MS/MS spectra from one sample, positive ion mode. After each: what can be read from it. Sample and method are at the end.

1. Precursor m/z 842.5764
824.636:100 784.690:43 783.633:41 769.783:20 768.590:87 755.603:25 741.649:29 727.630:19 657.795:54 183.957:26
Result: No annotation. Retention time: 48.4 min.

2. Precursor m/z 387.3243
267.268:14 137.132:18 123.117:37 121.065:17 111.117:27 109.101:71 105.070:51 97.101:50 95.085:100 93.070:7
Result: Ion formula C26H43O2+; adduct and structure open. Retention time: 44.3 min.
Chance of each structure for C26H42O2 [M+H]+: 2-phenylethenyl octadecanoate, CCCCCCCCCCCCCCCCCC(=O)OC=Cc1ccccc1 (39%); 1-Phenyl-1,3-eicosanedione, CCCCCCCCCCCCCCCCCC(=O)CC(=O)c1ccccc1 (13%); (4-ethenylphenyl) octadecanoate, C=Cc1ccc(OC(=O)CCCCCCCCCCCCCCCCC)cc1 (7%); other (41%)
Annotated peaks: 267.268: C18H35O+; 137.132: C10H17+; 123.117: C9H15+; 121.065: C8H9O+; 111.117: C8H15+; 109.101: C8H13+; 105.070: C8H9+; 97.101: C7H13+; 95.085: C7H11+; 93.070: C7H9+

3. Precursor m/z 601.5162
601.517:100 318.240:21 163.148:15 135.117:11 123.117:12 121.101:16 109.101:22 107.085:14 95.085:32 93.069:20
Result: Ion C39H69O4+, likely [M+H-H2O]+ of C39H70O5; structure open. Likely class: Glycerolipids. Retention time: 46.4 min.
Annotated peaks: 601.517: C39H69O4+ (precursor); 163.148: C12H19+; 135.117: C10H15+; 123.117: C9H15+; 121.101: C9H13+; 109.101: C8H13+; 107.085: C8H11+; 95.085: C7H11+; 93.069: C7H9+

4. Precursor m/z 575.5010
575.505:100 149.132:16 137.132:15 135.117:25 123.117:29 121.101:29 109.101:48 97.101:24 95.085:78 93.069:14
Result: Ion formula C37H67O4+; adduct and structure open. Likely class: Glycerolipids. Retention time: 45.2 min.
Annotated peaks: 575.505: C37H67O4+ (precursor); 149.132: C11H17+; 137.132: C10H17+; 135.117: C10H15+; 123.117: C9H15+; 121.101: C9H13+; 109.101: C8H13+; 97.101: C7H13+; 95.085: C7H11+; 93.069: C7H9+

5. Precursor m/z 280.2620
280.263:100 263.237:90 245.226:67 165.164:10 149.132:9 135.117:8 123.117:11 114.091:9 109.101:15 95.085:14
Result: Ion formula C18H34NO+; adduct and structure open. Likely class: Fatty Acyls. Retention time: 47.2 min.
Annotated peaks: 280.263: C18H34NO+ (precursor); 263.237: C18H31O+; 245.226: C18H29+; 165.164: C12H21+; 149.132: C11H17+; 135.117: C10H15+; 123.117: C9H15+; 114.091: C6H12NO+; 109.101: C8H13+; 95.085: C7H11+

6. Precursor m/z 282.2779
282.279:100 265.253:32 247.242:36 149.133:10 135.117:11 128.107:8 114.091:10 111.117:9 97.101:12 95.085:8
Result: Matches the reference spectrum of FA 18:1 amide: C18H35NO, ion [M+H]+. Double-bond position and branching are not determined. Retention time: 41.9 min.
Annotated peaks: 282.279: C18H36NO+ (precursor); 265.253: C18H33O+; 247.242: C18H31+; 149.133: C11H17+; 135.117: C10H15+; 128.107: C7H14NO+; 114.091: C6H12NO+; 111.117: C8H15+; 97.101: C7H13+; 95.085: C7H11+

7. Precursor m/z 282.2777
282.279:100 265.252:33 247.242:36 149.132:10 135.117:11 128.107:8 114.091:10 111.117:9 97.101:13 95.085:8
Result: Lipid FA 18:1 amide (C18H35NO, [M+H]+), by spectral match. Retention time: 45.9 min.
Annotated peaks: 282.279: C18H36NO+ (precursor); 265.252: C18H33O+; 247.242: C18H31+; 149.132: C11H17+; 135.117: C10H15+; 128.107: C7H14NO+; 114.091: C6H12NO+; 111.117: C8H15+; 97.101: C7H13+; 95.085: C7H11+

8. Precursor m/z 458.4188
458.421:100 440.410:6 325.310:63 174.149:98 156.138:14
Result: Ion C27H56NO4+, likely [M+H]+ of C27H55NO4; structure open. Likely class: Fatty Acyls. Retention time: 42.0 min.
Chance of each structure for C27H55NO4 [M+H]+: CCCCCCCCCCCCCCCCCC(=O)OC(C)CN(CC(C)O)CC(C)O (in silico) (10%); other (90%)
Annotated peaks: 458.421: C27H56NO4+ (precursor); 440.410: C27H54NO3+; 325.310: C21H41O2+; 174.149: C9H20NO2+; 156.138: C9H18NO+

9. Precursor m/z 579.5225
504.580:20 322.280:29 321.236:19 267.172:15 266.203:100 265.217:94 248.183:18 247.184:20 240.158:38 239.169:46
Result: Unassigned. Retention time: 48.7 min.

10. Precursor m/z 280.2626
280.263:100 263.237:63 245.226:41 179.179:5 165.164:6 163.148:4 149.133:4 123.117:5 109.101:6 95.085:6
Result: Ion formula C18H34NO+; adduct and structure open. Retention time: 41.6 min.
Annotated peaks: 280.263: C18H34NO+ (precursor); 263.237: C18H31O+; 245.226: C18H29+; 179.179: C13H23+; 165.164: C12H21+; 163.148: C12H19+; 149.133: C11H17+; 123.117: C9H15+; 109.101: C8H13+; 95.085: C7H11+

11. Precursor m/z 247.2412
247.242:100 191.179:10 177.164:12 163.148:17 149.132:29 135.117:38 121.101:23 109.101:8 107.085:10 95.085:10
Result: Ion formula C18H31+; adduct and structure open. Retention time: 43.2 min.
Annotated peaks: 247.242: C18H31+ (precursor); 191.179: C14H23+; 177.164: C13H21+; 163.148: C12H19+; 149.132: C11H17+; 135.117: C10H15+; 121.101: C9H13+; 109.101: C8H13+; 107.085: C8H11+; 95.085: C7H11+

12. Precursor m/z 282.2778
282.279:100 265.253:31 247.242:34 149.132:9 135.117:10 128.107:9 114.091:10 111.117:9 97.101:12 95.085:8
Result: Lipid FA 18:1 amide (C18H35NO, [M+H]+), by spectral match. Retention time: 43.9 min.
Annotated peaks: 282.279: C18H36NO+ (precursor); 265.253: C18H33O+; 247.242: C18H31+; 149.132: C11H17+; 135.117: C10H15+; 128.107: C7H14NO+; 114.091: C6H12NO+; 111.117: C8H15+; 97.101: C7H13+; 95.085: C7H11+

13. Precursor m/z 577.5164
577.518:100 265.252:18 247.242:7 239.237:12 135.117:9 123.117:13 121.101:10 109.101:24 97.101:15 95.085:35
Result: Ion formula C37H69O4+; adduct and structure open. Likely class: Glycerolipids. Retention time: 48.1 min.
Annotated peaks: 577.518: C37H69O4+ (precursor); 265.252: C18H33O+; 247.242: C18H31+; 239.237: C16H31O+; 135.117: C10H15+; 123.117: C9H15+; 121.101: C9H13+; 109.101: C8H13+; 97.101: C7H13+; 95.085: C7H11+

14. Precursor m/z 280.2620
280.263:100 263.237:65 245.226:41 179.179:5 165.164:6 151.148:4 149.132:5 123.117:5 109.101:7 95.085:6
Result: Ion formula C18H34NO+; adduct and structure open. Retention time: 48.8 min.
Annotated peaks: 280.263: C18H34NO+ (precursor); 263.237: C18H31O+; 245.226: C18H29+; 179.179: C13H23+; 165.164: C12H21+; 151.148: C11H19+; 149.132: C11H17+; 123.117: C9H15+; 109.101: C8H13+; 95.085: C7H11+

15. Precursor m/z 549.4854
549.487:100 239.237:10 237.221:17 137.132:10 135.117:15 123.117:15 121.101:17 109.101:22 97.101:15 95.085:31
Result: Ion formula C35H65O4+; adduct and structure open. Likely class: Glycerolipids. Retention time: 43.5 min.
Annotated peaks: 549.487: C35H65O4+ (precursor); 239.237: C16H31O+; 237.221: C16H29O+; 137.132: C10H17+; 135.117: C10H15+; 123.117: C9H15+; 121.101: C9H13+; 109.101: C8H13+; 97.101: C7H13+; 95.085: C7H11+

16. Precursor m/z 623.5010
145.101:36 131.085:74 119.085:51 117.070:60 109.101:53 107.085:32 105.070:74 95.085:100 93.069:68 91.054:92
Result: Ion C41H67O4+, likely [M+H-H2O]+ of C41H68O5; structure open. Likely class: Glycerolipids. Retention time: 42.4 min.
Annotated peaks: 145.101: C11H13+; 131.085: C10H11+; 119.085: C9H11+; 117.070: C9H9+; 109.101: C8H13+; 107.085: C8H11+; 105.070: C8H9+; 95.085: C7H11+; 93.069: C7H9+; 91.054: C7H7+

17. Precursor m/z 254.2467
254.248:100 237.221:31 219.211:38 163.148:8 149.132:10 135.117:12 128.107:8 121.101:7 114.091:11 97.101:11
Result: Ion C16H32NO+, likely [M+H]+ of C16H31NO; structure open. Likely class: Fatty Acyls. Retention time: 43.8 min.
Annotated peaks: 254.248: C16H32NO+ (precursor); 237.221: C16H29O+; 219.211: C16H27+; 135.117: C10H15+; 128.107: C7H14NO+; 121.101: C9H13+; 114.091: C6H12NO+; 97.101: C7H13+

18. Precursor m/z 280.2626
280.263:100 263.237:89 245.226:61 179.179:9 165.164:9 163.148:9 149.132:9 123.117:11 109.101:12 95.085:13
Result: Ion formula C18H34NO+; adduct and structure open. Likely class: Fatty Acyls. Retention time: 42.6 min.
Annotated peaks: 280.263: C18H34NO+ (precursor); 263.237: C18H31O+; 245.226: C18H29+; 179.179: C13H23+; 165.164: C12H21+; 163.148: C12H19+; 149.132: C11H17+; 123.117: C9H15+; 109.101: C8H13+; 95.085: C7H11+

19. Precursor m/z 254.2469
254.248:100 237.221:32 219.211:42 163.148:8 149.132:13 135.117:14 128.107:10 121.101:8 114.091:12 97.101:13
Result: Ion C16H32NO+, likely [M+H]+ of C16H31NO; structure open. Likely class: Fatty Acyls. Retention time: 44.8 min.
Annotated peaks: 254.248: C16H32NO+ (precursor); 237.221: C16H29O+; 219.211: C16H27+; 135.117: C10H15+; 128.107: C7H14NO+; 121.101: C9H13+; 114.091: C6H12NO+; 97.101: C7H13+

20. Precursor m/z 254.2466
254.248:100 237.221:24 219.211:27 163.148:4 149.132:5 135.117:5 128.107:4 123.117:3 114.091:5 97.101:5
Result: Ion C16H32NO+, likely [M+H]+ of C16H31NO; structure open. Likely class: Fatty Acyls. Retention time: 47.4 min.
Annotated peaks: 254.248: C16H32NO+ (precursor); 237.221: C16H29O+; 219.211: C16H27+; 135.117: C10H15+; 128.107: C7H14NO+; 123.117: C9H15+; 114.091: C6H12NO+; 97.101: C7H13+

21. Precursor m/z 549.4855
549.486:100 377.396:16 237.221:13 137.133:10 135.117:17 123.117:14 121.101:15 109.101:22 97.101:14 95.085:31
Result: Ion C35H65O4+, likely [M+H-H2O]+ of C35H66O5; structure open. Likely class: Glycerolipids. Retention time: 42.5 min.
Annotated peaks: 549.486: C35H65O4+ (precursor); 237.221: C16H29O+; 137.133: C10H17+; 135.117: C10H15+; 123.117: C9H15+; 121.101: C9H13+; 109.101: C8H13+; 97.101: C7H13+; 95.085: C7H11+

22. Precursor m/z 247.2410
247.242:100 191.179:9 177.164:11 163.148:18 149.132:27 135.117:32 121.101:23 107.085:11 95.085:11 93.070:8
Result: Ion formula C18H31+; adduct and structure open. Retention time: 41.5 min.
Annotated peaks: 247.242: C18H31+ (precursor); 191.179: C14H23+; 177.164: C13H21+; 163.148: C12H19+; 149.132: C11H17+; 135.117: C10H15+; 121.101: C9H13+; 107.085: C8H11+; 95.085: C7H11+; 93.070: C7H9+

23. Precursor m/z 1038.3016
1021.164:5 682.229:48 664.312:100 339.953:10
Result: No annotation. Retention time: 48.6 min.

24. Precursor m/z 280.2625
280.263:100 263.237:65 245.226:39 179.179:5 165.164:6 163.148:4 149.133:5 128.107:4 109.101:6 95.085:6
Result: Ion formula C18H34NO+; adduct and structure open. Retention time: 44.8 min.
Annotated peaks: 280.263: C18H34NO+ (precursor); 263.237: C18H31O+; 245.226: C18H29+; 179.179: C13H23+; 165.164: C12H21+; 163.148: C12H19+; 149.133: C11H17+; 128.107: C7H14NO+; 109.101: C8H13+; 95.085: C7H11+

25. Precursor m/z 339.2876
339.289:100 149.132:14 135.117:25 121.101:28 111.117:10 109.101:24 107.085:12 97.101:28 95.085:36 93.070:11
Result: Ion formula C21H39O3+; adduct and structure open. Retention time: 47.1 min.
Annotated peaks: 339.289: C21H39O3+ (precursor); 149.132: C11H17+; 135.117: C10H15+; 121.101: C9H13+; 111.117: C8H15+; 109.101: C8H13+; 107.085: C8H11+; 97.101: C7H13+; 95.085: C7H11+; 93.070: C7H9+

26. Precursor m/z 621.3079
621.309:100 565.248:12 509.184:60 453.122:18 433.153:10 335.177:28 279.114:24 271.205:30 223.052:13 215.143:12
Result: Ion C33H51O7P2+, likely [M+H]+ of C33H50O7P2; structure open. Likely class: Benzene and substituted derivatives. Retention time: 42.5 min.
Chance of each structure for C33H50O7P2 [M+H]+: CC(C)(C)c1ccc(OP2OCC3(CO2)COP(=O)(Oc2ccc(C(C)(C)C)cc2C(C)(C)C)OC3)c(C(C)(C)C)c1 (30%); CC(C)(C)c1ccc(OP2(=O)OCC3(CO2)COP(=O)(c2ccc(C(C)(C)C)cc2C(C)(C)C)OC3)c(C(C)(C)C)c1 (in silico) (4%); other (66%)
Annotated peaks: 621.309: C33H51O7P2+ (precursor); 565.248: C29H43O7P2+; 509.184: C25H35O7P2+; 453.122: C21H27O7P2+; 433.153: C19H31O7P2+; 335.177: C19H28O3P+; 279.114: C15H20O3P+; 271.205: C19H27O+; 223.052: C11H12O3P+; 215.143: C15H19O+

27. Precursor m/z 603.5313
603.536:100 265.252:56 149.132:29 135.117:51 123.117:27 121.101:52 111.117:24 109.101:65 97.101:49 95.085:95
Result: Ion C39H71O4+, likely [M+H-H2O]+ of C39H72O5; structure open. Retention time: 48.9 min.
Annotated peaks: 603.536: C39H71O4+ (precursor); 265.252: C18H33O+; 149.132: C11H17+; 135.117: C10H15+; 123.117: C9H15+; 121.101: C9H13+; 111.117: C8H15+; 109.101: C8H13+; 97.101: C7H13+; 95.085: C7H11+

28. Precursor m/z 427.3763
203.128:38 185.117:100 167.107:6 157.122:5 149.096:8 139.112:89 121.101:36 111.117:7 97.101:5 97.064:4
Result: Ion C26H51O4+, likely [M+H]+ of C26H50O4; structure open. Likely class: Fatty Acyls. Retention time: 47.8 min.
Chance of each structure for C26H50O4 [M+H]+: bis (2ethylhexyl) sebacate, CCCCC(CC)COC(=O)CCCCCCCCC(=O)OCC(CC)CCCC (23%); Dioctyl sebacate, CCCCCCCCOC(=O)CCCCCCCCC(=O)OCCCCCCCC (9%); 10-O-(2-ethylhexyl) 1-O-octyl decanedioate, CCCCCCCCOC(=O)CCCCCCCCC(=O)OCC(CC)CCCC (5%); bis(6-methylheptyl) decanedioate, CC(C)CCCCCOC(=O)CCCCCCCCC(=O)OCCCCCC(C)C (4%); other (59%)
Annotated peaks: 203.128: C10H19O4+; 185.117: C10H17O3+; 167.107: C10H15O2+; 157.122: C9H17O2+; 149.096: C10H13O+; 139.112: C9H15O+; 121.101: C9H13+; 111.117: C8H15+; 97.101: C7H13+; 97.064: C6H9O+

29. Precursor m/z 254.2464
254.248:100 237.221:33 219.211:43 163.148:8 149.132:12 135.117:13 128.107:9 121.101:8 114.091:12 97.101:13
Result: Ion C16H32NO+, likely [M+H]+ of C16H31NO; structure open. Likely class: Fatty Acyls. Retention time: 46.4 min.
Annotated peaks: 254.248: C16H32NO+ (precursor); 237.221: C16H29O+; 219.211: C16H27+; 135.117: C10H15+; 128.107: C7H14NO+; 121.101: C9H13+; 114.091: C6H12NO+; 97.101: C7H13+

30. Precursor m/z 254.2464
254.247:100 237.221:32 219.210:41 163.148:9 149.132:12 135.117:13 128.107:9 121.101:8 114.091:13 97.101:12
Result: Ion C16H32NO+, likely [M+H]+ of C16H31NO; structure open. Likely class: Fatty Acyls. Retention time: 48.8 min.
Annotated peaks: 254.247: C16H32NO+ (precursor); 237.221: C16H29O+; 219.210: C16H27+; 135.117: C10H15+; 128.107: C7H14NO+; 121.101: C9H13+; 114.091: C6H12NO+; 97.101: C7H13+

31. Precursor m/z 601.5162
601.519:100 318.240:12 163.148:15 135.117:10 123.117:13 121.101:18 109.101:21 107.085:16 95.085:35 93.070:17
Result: Ion C39H69O4+, likely [M+H-H2O]+ of C39H70O5; structure open. Likely class: Glycerolipids. Retention time: 47.3 min.
Annotated peaks: 601.519: C39H69O4+ (precursor); 163.148: C12H19+; 135.117: C10H15+; 123.117: C9H15+; 121.101: C9H13+; 109.101: C8H13+; 107.085: C8H11+; 95.085: C7H11+; 93.070: C7H9+

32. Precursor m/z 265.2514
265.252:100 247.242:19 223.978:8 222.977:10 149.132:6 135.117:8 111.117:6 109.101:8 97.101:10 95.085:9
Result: Ion formula C18H33O+; adduct and structure open. Retention time: 45.2 min.
Annotated peaks: 265.252: C18H33O+ (precursor); 247.242: C18H31+; 149.132: C11H17+; 135.117: C10H15+; 111.117: C8H15+; 109.101: C8H13+; 97.101: C7H13+; 95.085: C7H11+

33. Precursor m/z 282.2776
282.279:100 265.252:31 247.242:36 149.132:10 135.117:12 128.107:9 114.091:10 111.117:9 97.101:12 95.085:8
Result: Lipid FA 18:1 amide (C18H35NO, [M+H]+), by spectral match. Belongs to fatty acid amide. Retention time: 47.0 min.
Annotated peaks: 282.279: C18H36NO+ (precursor); 265.252: C18H33O+; 247.242: C18H31+; 149.132: C11H17+; 135.117: C10H15+; 128.107: C7H14NO+; 114.091: C6H12NO+; 111.117: C8H15+; 97.101: C7H13+; 95.085: C7H11+

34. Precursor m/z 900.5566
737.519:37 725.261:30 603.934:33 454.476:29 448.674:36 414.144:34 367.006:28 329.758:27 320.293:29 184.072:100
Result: Ion formula C47H83NO13P+; adduct and structure open. Likely class: Glycerophospholipids. This ion alone may not settle the call. Retention time: 43.8 min.
Annotated peaks: 737.519: C42H73O10+; 367.006: C11H12O12P+; 184.072: C9H12O4+•

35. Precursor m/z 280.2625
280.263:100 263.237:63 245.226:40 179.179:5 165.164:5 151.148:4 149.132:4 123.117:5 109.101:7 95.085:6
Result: Ion formula C18H34NO+; adduct and structure open. Likely class: Fatty Acyls. Retention time: 43.6 min.
Annotated peaks: 280.263: C18H34NO+ (precursor); 263.237: C18H31O+; 245.226: C18H29+; 179.179: C13H23+; 165.164: C12H21+; 151.148: C11H19+; 149.132: C11H17+; 123.117: C9H15+; 109.101: C8H13+; 95.085: C7H11+

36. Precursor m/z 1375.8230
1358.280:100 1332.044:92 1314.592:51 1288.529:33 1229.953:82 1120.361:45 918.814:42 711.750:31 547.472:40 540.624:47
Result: No confident match or formula. Retention time: 48.9 min.

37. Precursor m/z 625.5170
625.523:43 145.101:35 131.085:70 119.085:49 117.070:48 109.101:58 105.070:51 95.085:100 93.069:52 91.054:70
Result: Ion C41H69O4+, likely [M+H-H2O]+ of C41H70O5; structure open. Likely class: Glycerolipids. Retention time: 44.5 min.
Annotated peaks: 625.523: C41H69O4+ (precursor); 145.101: C11H13+; 131.085: C10H11+; 119.085: C9H11+; 117.070: C9H9+; 109.101: C8H13+; 105.070: C8H9+; 95.085: C7H11+; 93.069: C7H9+; 91.054: C7H7+

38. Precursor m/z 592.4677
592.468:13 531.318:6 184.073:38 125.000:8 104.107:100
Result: Lipid LPC O-24:1 (C32H66NO6P, [M+H]+); chains and positions are not fixed. Retention time: 42.1 min.
Annotated peaks: 592.468: C32H67NO6P+ (precursor); 184.073: C5H15NO4P+; 125.000: C2H6O4P+; 104.107: C5H14NO+

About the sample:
Organism: Homo sapiens
Instrument: LTQ Orbitrap Velos
Material: Calu-3 2B4 cells
Method: lipidomics, positive mode
Treatment: MERS-CoV delta4b mutant infection
Time: 3 hours
Study: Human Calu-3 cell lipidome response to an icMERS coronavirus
